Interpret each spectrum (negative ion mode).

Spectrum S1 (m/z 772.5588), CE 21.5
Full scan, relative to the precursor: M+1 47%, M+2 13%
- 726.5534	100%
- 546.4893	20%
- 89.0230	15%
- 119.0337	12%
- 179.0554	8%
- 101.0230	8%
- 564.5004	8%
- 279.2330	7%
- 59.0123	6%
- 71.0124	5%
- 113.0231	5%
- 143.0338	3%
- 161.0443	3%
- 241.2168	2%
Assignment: Composition C42H78NO11-; not identified further. Class: Sphingolipids. Estimated probability 0.98. It comes off at 12.8 min.
Peak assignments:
179.0554 C6H11O6-
279.2330 C18H31O2-
546.4893 C35H64NO3-
564.5004 C35H66NO4-
726.5534 C41H76NO9- (loss of CH2O2)

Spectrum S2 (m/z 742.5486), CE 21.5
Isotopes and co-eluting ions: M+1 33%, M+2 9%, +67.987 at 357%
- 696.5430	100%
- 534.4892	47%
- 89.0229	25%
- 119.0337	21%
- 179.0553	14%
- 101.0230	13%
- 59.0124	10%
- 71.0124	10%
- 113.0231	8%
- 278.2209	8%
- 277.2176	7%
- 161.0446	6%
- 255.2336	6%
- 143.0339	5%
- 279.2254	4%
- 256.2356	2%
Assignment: Composition C41H76NO10-; not identified further. Estimated probability 0.98. It comes off at 12.7 min.
Peak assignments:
161.0446 C6H9O5-
179.0553 C6H11O6-
255.2336 C16H31O2-
277.2176 C18H29O2-
534.4892 C34H64NO3-
696.5430 C40H74NO8- (loss of CH2O2)

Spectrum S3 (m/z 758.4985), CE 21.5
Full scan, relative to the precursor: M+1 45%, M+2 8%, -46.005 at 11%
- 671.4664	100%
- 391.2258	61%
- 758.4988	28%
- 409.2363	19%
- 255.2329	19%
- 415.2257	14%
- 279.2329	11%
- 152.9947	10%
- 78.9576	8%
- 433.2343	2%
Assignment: Composition C40H73NO10P-; not identified further. Estimated probability 1.00. It comes off at 12.9 min.
Peak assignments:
255.2329 C16H31O2-
279.2329 C18H31O2-
391.2258 C19H36O6P-
409.2363 C19H38O7P-
415.2257 C21H36O6P-
671.4664 C37H68O8P- (loss of C3H5NO2)
758.4988 C40H73NO10P- precursor

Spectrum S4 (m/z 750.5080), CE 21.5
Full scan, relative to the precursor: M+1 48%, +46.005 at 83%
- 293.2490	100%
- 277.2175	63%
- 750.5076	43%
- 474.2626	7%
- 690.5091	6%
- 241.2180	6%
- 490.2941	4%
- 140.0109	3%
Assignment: [M-H]- of PE 18:3_19:2, C42H74NO8P (rule-based lipid annotation). Chain lengths come from the fragments; sn-positions and double-bond positions are open. It comes off at 12.4 min.
Peak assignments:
241.2180 C15H29O2-
277.2175 C18H29O2-
293.2490 C19H33O2-
474.2626 C23H41NO7P-
490.2941 C24H45NO7P-
750.5076 C42H73NO8P- precursor

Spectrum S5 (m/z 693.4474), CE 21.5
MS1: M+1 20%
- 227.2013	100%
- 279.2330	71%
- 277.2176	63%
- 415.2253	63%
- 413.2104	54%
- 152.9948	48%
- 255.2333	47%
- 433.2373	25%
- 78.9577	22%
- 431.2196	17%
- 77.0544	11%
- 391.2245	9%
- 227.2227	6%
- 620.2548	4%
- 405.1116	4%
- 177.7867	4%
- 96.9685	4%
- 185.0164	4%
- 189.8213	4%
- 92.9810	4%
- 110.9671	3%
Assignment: Composition C39H66O8P-; not identified further. Estimated probability 1.00. It comes off at 12.4 min.
Peak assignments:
152.9948 C3H6O5P-
227.2013 C14H27O2-
255.2333 C16H31O2-
277.2176 C18H29O2-
279.2330 C18H31O2-
391.2245 C19H36O6P-
413.2104 C21H34O6P-
415.2253 C21H36O6P-
431.2196 C21H36O7P-
433.2373 C21H38O7P-

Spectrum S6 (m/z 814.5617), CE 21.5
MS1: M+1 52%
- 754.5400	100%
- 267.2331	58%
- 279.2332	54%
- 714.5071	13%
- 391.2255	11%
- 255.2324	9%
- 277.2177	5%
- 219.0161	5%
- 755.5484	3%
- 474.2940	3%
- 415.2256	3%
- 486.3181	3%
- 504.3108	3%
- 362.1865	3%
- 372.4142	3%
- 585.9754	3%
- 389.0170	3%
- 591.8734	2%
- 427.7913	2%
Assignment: Lipid: PC 17:1_18:2 (C43H80NO8P, [M+HCOO]-). It comes off at 12.8 min.
Peak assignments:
255.2324 C16H31O2-
267.2331 C17H31O2-
277.2177 C18H29O2-
279.2332 C18H31O2-
391.2255 C19H36O6P-
714.5071 C39H73NO8P-
754.5400 C42H77NO8P- (loss of C2H4O2)

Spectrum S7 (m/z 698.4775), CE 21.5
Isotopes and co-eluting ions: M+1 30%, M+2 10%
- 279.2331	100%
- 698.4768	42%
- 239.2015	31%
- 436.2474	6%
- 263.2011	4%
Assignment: phosphatidylethanolamine; PE 15:1_18:2; C38H70NO8P; [M-H]-. It comes off at 12.4 min.
Peak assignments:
239.2015 C15H27O2-
263.2011 C17H27O2-
279.2331 C18H31O2-
436.2474 C20H39NO7P-
698.4768 C38H69NO8P- precursor

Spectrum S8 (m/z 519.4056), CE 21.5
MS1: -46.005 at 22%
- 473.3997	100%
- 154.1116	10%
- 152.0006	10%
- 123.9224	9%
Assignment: Composition C32H55O5-; not identified further. Estimated probability 0.95. It comes off at 15.3 min.
Peak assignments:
473.3997 C31H53O3- (loss of CH2O2)

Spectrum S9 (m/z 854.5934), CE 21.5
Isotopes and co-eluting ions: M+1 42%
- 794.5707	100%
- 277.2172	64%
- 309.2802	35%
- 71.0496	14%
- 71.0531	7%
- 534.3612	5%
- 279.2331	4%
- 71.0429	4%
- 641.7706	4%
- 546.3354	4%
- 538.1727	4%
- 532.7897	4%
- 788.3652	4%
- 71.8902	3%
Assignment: phosphatidylcholine; PC 18:3_20:1; C46H84NO8P; [M+HCOO]-. It comes off at 14.9 min.
Peak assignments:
71.0496 C4H7O-
277.2172 C18H29O2-
279.2331 C18H31O2-
309.2802 C20H37O2-
794.5707 C45H81NO8P- (loss of C2H4O2)

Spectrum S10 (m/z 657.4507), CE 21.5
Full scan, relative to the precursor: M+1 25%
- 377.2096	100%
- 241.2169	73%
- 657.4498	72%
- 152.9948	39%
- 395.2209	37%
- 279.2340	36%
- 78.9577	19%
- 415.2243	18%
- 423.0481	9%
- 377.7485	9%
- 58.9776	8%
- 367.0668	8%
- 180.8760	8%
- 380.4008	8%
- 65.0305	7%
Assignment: Head-group and chain ions give phosphatidic acid: PA 15:0_18:2, C36H67O8P, [M-H]-. It comes off at 12.9 min.
Peak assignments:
241.2169 C15H29O2-
377.2096 C18H34O6P-
395.2209 C18H36O7P-
415.2243 C21H36O6P-
657.4498 C36H66O8P- precursor

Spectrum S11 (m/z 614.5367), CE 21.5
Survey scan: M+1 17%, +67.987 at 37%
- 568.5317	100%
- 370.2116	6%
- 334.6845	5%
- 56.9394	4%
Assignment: Composition C36H72NO6-; not identified further. Class: Sphingolipids. Estimated probability 0.99. It comes off at 15.1 min.
Peak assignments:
568.5317 C35H70NO4- (loss of CH2O2)

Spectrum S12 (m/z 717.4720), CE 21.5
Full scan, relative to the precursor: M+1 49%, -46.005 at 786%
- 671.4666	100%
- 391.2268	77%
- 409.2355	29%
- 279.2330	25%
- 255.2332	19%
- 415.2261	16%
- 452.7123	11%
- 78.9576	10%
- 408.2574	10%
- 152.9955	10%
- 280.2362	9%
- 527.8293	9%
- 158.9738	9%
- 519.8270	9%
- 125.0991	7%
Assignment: Composition C38H70O10P-; not identified further. Estimated probability 1.00. It comes off at 14.4 min.
Peak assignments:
152.9955 C3H6O5P-
255.2332 C16H31O2-
279.2330 C18H31O2-
391.2268 C26H31O3-
409.2355 C19H38O7P-
415.2261 C21H36O6P-
671.4666 C37H68O8P- (loss of CH2O2)

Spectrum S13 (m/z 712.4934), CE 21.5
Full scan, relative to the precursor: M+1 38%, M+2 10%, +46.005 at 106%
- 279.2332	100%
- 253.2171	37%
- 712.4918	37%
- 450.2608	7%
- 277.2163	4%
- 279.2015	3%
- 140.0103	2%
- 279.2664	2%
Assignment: C39H71NO8P-; most likely C39H72NO8P as [M-H]-. No structure assigned. Estimated probability 0.99. It comes off at 12.7 min.
Peak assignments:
253.2171 C16H29O2-
279.2332 C18H31O2-
712.4918 C39H71NO8P- precursor

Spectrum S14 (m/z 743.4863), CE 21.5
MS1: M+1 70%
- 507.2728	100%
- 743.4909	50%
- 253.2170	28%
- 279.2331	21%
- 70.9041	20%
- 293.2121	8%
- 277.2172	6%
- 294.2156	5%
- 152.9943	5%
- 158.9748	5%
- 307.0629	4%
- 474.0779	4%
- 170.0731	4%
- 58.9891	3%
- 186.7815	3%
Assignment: C40H72O10P-; most likely C40H73O10P as [M-H]-. No structure assigned. Estimated probability 0.97. It comes off at 12.3 min.
Peak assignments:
253.2170 C16H29O2-
277.2172 C18H29O2-
279.2331 C18H31O2-
293.2121 C18H29O3-
507.2728 C24H44O9P-
743.4909 C40H72O10P- precursor

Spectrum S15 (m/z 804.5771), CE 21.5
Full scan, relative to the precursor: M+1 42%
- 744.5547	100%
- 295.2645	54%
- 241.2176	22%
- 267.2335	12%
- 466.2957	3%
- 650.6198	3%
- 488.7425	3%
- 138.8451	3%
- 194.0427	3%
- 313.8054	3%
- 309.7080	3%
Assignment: Fragments are those of a phosphatidylcholine. Mass fits PC 15:0_19:1, C42H82NO8P, as [M+HCOO]-. Chain lengths come from the fragments; sn-positions and double-bond positions are open. It comes off at 15.0 min.
Peak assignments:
241.2176 C15H29O2-
267.2335 C17H31O2-
295.2645 C19H35O2-
744.5547 C41H79NO8P- (loss of C2H4O2)

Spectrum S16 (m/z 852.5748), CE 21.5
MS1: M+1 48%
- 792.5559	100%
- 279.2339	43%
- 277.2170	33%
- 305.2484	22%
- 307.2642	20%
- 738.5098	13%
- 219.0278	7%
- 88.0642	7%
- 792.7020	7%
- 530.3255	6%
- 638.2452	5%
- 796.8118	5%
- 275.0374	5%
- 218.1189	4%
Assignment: phosphatidylcholine; PC 38:5; C46H82NO8P; [M+HCOO]-. It comes off at 13.2 min.
Peak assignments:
219.0278 C4H12O8P-
277.2170 C18H29O2-
279.2339 C18H31O2-
305.2484 C20H33O2-
307.2642 C20H35O2-
530.3255 C27H49NO7P-
738.5098 C41H73NO8P-
792.5559 C45H79NO8P- (loss of C2H4O2)

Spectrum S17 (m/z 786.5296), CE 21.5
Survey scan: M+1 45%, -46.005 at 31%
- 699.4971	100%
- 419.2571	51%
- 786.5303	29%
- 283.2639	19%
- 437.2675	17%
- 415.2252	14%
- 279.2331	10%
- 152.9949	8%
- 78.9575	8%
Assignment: Composition C42H77NO10P-; not identified further. Estimated probability 1.00. It comes off at 15.2 min.
Peak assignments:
152.9949 C3H6O5P-
279.2331 C18H31O2-
283.2639 C18H35O2-
415.2252 C21H36O6P-
419.2571 C21H40O6P-
437.2675 C21H42O7P-
699.4971 C39H72O8P- (loss of C3H5NO2)
786.5303 C42H77NO10P- precursor

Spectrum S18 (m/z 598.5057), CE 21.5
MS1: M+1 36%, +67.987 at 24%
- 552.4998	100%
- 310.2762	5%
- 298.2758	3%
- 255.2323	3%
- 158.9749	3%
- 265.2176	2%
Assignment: Composition C35H68NO6-; not identified further. Estimated probability 1.00. It comes off at 13.3 min.
Peak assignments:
552.4998 C34H66NO4- (loss of CH2O2)

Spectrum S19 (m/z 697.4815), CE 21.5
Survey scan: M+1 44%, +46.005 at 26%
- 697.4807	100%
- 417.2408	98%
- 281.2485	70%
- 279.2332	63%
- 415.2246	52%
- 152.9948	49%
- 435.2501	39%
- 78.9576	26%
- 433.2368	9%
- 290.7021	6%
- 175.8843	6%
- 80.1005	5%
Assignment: [M-H]- of PA 18:1_18:2, C39H71O8P (rule-based lipid annotation). It comes off at 14.4 min.
Peak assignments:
279.2332 C18H31O2-
281.2485 C18H33O2-
415.2246 C21H36O6P-
417.2408 C21H38O6P-
433.2368 C21H38O7P-
697.4807 C39H70O8P- precursor

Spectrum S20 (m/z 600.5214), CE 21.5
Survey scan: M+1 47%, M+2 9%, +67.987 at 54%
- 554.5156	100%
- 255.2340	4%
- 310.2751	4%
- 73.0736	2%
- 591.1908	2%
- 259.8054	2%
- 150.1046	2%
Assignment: Composition C35H70NO6-; not identified further. Class: Sphingolipids. Estimated probability 1.00. It comes off at 14.3 min.
Peak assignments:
554.5156 C34H68NO4- (loss of CH2O2)

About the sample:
Sample origin: Solanum lycopersicum
Acquired on: Thermo Q Exactive Plus Orbitrap
Strain: Moneymaker
Treatment: control (no waterlogging)
Material: roots
Extract: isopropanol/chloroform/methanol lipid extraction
Method: C30 reversed phase, negative mode
This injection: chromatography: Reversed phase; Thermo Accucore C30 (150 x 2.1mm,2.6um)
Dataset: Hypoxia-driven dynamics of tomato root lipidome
